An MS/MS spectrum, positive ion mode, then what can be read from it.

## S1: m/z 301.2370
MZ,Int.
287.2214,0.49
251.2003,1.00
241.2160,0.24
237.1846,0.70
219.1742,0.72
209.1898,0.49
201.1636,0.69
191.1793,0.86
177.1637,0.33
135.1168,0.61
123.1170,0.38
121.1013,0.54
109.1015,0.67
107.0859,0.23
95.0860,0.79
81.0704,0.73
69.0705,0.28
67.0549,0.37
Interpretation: Likely formula C17H32O4 ([M+H]+, ion C17H33O4+). Class: Fatty Acyls. Eluted at 10.5 min.
Annotated peaks: 67.0549 C5H7+; 69.0705 C5H9+; 81.0704 C6H9+; 95.0860 C7H11+; 107.0859 C8H11+; 109.1015 C8H13+; 121.1013 C9H13+; 123.1170 C9H15+; 135.1168 C10H15+; 191.1793 C14H23+; 201.1636 C15H21+; 209.1898 C14H25O+ (C3H8O3 lost); 219.1742 C15H23O+ (C2H10O3 lost); 237.1846 C15H25O2+ (C2H8O2 lost); 241.2160 C15H29O2+ (C2H4O2 lost); 251.2003 C16H27O2+ (CH6O2 lost); 287.2214 C16H31O4+ (CH2 lost)

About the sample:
Source given for the study: environmental samples
Preparation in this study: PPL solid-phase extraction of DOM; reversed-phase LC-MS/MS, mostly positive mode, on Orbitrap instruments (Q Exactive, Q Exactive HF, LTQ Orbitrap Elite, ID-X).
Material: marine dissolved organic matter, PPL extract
Extract: PPL solid-phase extraction
Method: laboratory 9
Title: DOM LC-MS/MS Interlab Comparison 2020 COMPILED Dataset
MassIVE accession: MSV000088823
